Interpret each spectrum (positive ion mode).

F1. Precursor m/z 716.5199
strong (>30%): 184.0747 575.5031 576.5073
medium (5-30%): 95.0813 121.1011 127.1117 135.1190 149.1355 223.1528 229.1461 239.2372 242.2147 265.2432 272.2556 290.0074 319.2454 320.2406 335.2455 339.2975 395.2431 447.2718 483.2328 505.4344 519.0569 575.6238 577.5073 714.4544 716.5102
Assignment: The ion is C39H75NO8P+. Estimated probability 0.97. Retention 682 s.
Fragment ions: 121.1011 = C9H13+; 127.1117 = C8H15O+; 184.0747 = C12H10NO+; 223.1528 = C10H23O5+; 229.1461 = C15H19NO+•; 239.2372 = C16H31O+; 319.2454 = C17H35O5+; 320.2406 = C16H34NO5+; 335.2455 = C20H33NO3+•; 505.4344 = C29H62O4P+; 575.5031 = C37H67O4+ loss of C2H8NO4P; 576.5073 = C33H71NO4P+ loss of C6H4O4

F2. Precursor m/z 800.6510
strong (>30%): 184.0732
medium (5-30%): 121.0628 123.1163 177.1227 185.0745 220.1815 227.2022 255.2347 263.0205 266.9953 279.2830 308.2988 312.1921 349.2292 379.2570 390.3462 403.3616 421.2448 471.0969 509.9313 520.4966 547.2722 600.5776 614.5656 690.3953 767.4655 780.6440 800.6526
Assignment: [M+H]+ of PC O-38:2, C46H90NO7P (rule-based lipid annotation). Only the total of carbons and double bonds is known. Retention 619 s.
Fragment ions: 123.1163 = C9H15+; 184.0732 = C5H15NO4P+; 312.1921 = C13H31NO5P+; 614.5656 = C37H77NO3P+ loss of C9H14O4; 800.6526 = C46H91NO7P+ precursor

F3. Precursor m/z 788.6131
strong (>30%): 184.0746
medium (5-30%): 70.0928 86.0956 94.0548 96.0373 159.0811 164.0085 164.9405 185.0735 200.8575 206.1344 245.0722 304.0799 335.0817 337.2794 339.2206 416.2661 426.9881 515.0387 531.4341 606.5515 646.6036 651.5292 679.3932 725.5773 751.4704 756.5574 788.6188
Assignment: Fragments are those of a phosphatidylcholine. Mass fits PC 36:1, C44H86NO8P, as [M+H]+. Retention 661 s.
Fragment ions: 86.0956 = C5H12N+; 159.0811 = C11H11O+; 184.0746 = C12H10NO+; 788.6188 = C44H87NO8P+ precursor

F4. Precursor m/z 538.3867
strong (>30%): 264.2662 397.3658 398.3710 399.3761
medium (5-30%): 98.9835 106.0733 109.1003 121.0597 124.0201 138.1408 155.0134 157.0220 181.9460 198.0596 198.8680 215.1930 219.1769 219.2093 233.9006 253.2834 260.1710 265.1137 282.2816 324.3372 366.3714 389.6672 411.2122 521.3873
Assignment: Fragments are those of a lysophosphatidylethanolamine. Mass fits LPE 22:0, C27H56NO7P, as [M+H]+. Retention 538 s.
Fragment ions: 98.9835 = H4O4P+; 109.1003 = C8H13+; 219.2093 = C16H27+; 264.2662 = C18H34N+; 366.3714 = C24H48NO+ loss of C3H9O6P; 397.3658 = C25H49O3+ loss of C2H8NO4P

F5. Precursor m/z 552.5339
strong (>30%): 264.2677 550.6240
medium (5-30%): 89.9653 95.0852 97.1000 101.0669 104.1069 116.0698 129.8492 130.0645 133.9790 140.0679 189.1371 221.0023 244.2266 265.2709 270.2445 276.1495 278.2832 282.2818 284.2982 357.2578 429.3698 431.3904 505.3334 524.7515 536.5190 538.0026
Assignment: Head-group and chain ions give ceramide: Cer 18:1;O2/17:0, C35H69NO3, [M+H]+. Retention 638 s.
Fragment ions: 95.0852 = C7H11+; 97.1000 = C7H13+; 116.0698 = C5H10NO2+; 244.2266 = C14H30NO2+; 264.2677 = C18H34N+; 270.2445 = C16H32NO2+; 278.2832 = C19H36N+

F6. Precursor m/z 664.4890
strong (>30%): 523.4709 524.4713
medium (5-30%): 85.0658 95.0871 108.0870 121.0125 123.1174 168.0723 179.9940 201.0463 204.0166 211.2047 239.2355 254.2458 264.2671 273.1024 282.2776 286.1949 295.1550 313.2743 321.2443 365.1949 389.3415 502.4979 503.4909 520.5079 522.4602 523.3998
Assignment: PE 30:0, C35H70NO8P, [M+H]+; phosphatidylethanolamine by its class-specific fragments. Retention 547 s.
Fragment ions: 85.0658 = C5H9O+; 121.0125 = C3H5O5+; 123.1174 = C9H15+; 204.0166 = C7H9O5P+•; 211.2047 = C14H27O+; 239.2355 = C16H31O+; 254.2458 = C16H32NO+; 264.2671 = C18H34N+; 282.2776 = C18H36NO+; 295.1550 = C16H23O5+; 313.2743 = C19H37O3+; 502.4979 = C34H64NO+ loss of CH7O7P; 520.5079 = C34H66NO2+ loss of CH5O6P; 522.4602 = C29H65NO4P+ loss of C6H6O4; 523.4709 = C33H63O4+ loss of C2H8NO4P

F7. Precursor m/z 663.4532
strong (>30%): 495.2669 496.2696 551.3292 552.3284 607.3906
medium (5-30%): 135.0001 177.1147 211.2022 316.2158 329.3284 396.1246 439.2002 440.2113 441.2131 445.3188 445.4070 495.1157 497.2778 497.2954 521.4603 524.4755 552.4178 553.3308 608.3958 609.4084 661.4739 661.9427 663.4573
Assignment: [M+H]+ of C42H63O4P. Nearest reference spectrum Tris(2,4-di-tert-butylphenyl)phosphate, CC(C)(C)c1ccc(OP(=O)(Oc2ccc(C(C)(C)C)cc2C(C)(C)C)Oc2ccc(C(C)(C)C)cc2C(C)(C)C)c(C(C)(C)C)c1; the fit is partial, so an isomer is as likely. Retention 690 s.
Fragment ions: 439.2002 = C26H32O4P+; 440.2113 = C26H33O4P+•; 495.2669 = C30H40O4P+ loss of C12H24; 496.2696 = C30H41O4P+•; 497.2778 = C30H42O4P+ loss of C12H22; 551.3292 = C34H48O4P+ loss of C8H16; 607.3906 = C38H56O4P+ loss of C4H8; 663.4573 = C42H64O4P+ precursor

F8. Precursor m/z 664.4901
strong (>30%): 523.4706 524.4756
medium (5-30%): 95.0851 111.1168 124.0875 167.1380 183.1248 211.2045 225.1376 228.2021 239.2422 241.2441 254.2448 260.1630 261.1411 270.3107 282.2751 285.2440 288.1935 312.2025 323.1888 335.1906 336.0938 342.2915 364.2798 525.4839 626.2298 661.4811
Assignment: Lipid: PE 30:0 (C35H70NO8P, [M+H]+). Retention 588 s.
Fragment ions: 95.0851 = C7H11+; 111.1168 = C8H15+; 211.2045 = C14H27O+; 260.1630 = C16H22NO2+; 288.1935 = C18H26NO2+; 523.4706 = C33H63O4+ loss of C2H8NO4P; 525.4839 = C33H65O4+ loss of C2H6NO4P

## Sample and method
Sample origin: Pseudomonas aeruginosa
MS platform: maXis
Study design: Pseudomonas aeruginosa strains were grown as cultures with or without bicarbonate, and the agar medium was sampled at positions through its depth and width (3D sectioning) for metabolomics. The design compares several strains (PAO1, PA14, and two cystic fibrosis isolates) with and without bicarbonate, along with medium controls.
Strain: PACF09
Treatment: no bicarbonate (control)
Project: Bicarbonate and Pseudomonas 3D
Accession: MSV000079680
